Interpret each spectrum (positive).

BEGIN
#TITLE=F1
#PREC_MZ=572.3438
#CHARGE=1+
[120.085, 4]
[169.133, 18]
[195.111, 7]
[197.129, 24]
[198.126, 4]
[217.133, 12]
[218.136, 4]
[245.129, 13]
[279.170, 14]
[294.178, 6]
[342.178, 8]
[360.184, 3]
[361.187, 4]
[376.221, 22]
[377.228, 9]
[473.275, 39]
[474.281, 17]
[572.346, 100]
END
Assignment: Ion C30H46N5O6+, likely [M+H]+ of C30H45N5O6; structure open. Class: Polypeptides. It comes off at 201 s.
Ranked candidates for C30H45N5O6 [M+H]+: CC(C)CC(NC(=O)C(Cc1ccccc1)NC(=O)C1CCCN1C(=O)C1CCCN1C(=O)C(N)C(C)C)C(=O)O: 0.45; CCC(C)C(NC(=O)C(Cc1ccccc1)NC(=O)C1CCCN1C(=O)C1CCCN1C(=O)C(N)C(C)C)C(=O)O (in silico): 0.04; something else: 0.51
Peaks: 572.346 C30H46N5O6+ (precursor); 473.275 C25H37N4O5+; 361.187 C18H25N4O4+; 360.184 C14H26N5O6+; 217.133 C13H17N2O+; 198.126 C14H16N+; 197.129 C10H17N2O2+; 169.133 C9H17N2O+

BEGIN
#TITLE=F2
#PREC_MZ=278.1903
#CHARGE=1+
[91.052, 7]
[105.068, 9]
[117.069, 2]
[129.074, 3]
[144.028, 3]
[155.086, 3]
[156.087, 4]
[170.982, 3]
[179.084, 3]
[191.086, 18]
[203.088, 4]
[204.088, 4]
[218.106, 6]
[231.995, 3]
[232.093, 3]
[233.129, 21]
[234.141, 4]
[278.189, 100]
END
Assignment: Composition C20H24N+; not identified further. Class: Dibenzocycloheptenes. It comes off at 251 s.
Peaks: 278.189 C20H24N+ (precursor); 233.129 C18H17+; 191.086 C15H11+; 179.084 C14H11+; 155.086 C12H11+; 117.069 C9H9+; 105.068 C8H9+; 91.052 C7H7+

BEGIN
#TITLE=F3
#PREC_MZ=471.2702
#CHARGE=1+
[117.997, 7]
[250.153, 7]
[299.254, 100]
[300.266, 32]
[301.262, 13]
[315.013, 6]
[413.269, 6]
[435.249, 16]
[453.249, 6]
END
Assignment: [M+H]+ of LPG 15:0, C21H43O9P. It comes off at 337 s.
Peaks: 435.249 C21H40O7P+; 299.254 C18H35O3+

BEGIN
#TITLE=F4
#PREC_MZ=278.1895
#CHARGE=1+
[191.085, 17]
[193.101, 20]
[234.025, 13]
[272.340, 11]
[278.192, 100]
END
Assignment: Composition C20H24N+; not identified further. It comes off at 256 s.
Peaks: 278.192 C20H24N+ (precursor); 193.101 C15H13+; 191.085 C15H11+

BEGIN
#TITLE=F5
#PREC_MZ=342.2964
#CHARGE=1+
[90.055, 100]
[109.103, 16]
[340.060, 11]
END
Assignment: Composition C20H40NO3+; not identified further. It comes off at 431 s.
Peaks: 90.055 C3H8NO2+

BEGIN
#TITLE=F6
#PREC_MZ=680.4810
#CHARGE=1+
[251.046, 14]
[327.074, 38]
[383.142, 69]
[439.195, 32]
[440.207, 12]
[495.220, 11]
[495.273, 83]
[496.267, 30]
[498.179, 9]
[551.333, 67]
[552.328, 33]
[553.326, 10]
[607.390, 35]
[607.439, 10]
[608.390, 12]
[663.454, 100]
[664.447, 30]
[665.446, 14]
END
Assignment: Composition C42H67NO4P+; not identified further. Class: Organic phosphoric acids and derivatives. It comes off at 552 s.
Peaks: 664.447 C41H63NO4P+; 663.454 C42H64O4P+; 607.390 C38H56O4P+; 552.328 C33H47NO4P+; 383.142 C22H24O4P+; 327.074 C18H16O4P+

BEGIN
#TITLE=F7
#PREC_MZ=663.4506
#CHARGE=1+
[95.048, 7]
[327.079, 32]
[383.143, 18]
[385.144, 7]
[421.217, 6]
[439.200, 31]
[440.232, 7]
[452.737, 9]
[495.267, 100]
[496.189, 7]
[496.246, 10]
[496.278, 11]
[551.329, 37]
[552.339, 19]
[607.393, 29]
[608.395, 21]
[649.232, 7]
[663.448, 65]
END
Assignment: Composition C42H64O4P+; not identified further. Class: Organic phosphoric acids and derivatives. It comes off at 550 s.
Peaks: 663.448 C42H64O4P+ (precursor); 607.393 C38H56O4P+; 551.329 C34H48O4P+; 495.267 C30H40O4P+; 439.200 C26H32O4P+; 383.143 C22H24O4P+; 95.048 C6H7O+

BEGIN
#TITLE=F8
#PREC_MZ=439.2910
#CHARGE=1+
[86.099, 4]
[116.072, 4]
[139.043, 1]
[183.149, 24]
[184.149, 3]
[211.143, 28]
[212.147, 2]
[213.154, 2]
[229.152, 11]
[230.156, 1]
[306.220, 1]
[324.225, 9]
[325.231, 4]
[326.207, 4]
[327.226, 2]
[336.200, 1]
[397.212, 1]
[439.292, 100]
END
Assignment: Ion C22H39N4O5+, likely [M+H]+ of C22H38N4O5; structure open. Class: Polypeptides. It comes off at 181 s.
Ranked candidates for C22H38N4O5 [M+H]+: CC(C)CC(N)C(=O)N1CCCC1C(=O)NC(CC(C)C)C(=O)N1CCCC1C(=O)O (in silico): 0.07; CCC(C)C(N)C(=O)N1CCCC1C(=O)NC(CC(C)C)C(=O)N1CCCC1C(=O)O (in silico): 0.04; CCC(C)C(NC(=O)C1CCCN1C(=O)C(N)CC(C)C)C(=O)N1CCCC1C(=O)O (in silico): 0.03; something else: 0.86
Peaks: 439.292 C22H39N4O5+ (precursor); 327.226 C17H31N2O4+; 324.225 C17H30N3O3+; 229.152 C11H21N2O3+; 211.143 C11H19N2O2+; 183.149 C10H19N2O+

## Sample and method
Organism or sample type: Staphylococcus aureus
Acquired on: maXis
Extract: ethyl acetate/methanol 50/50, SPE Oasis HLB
Clinical group: atopic dermatitis
Material: bacterial isolate extract
Dataset: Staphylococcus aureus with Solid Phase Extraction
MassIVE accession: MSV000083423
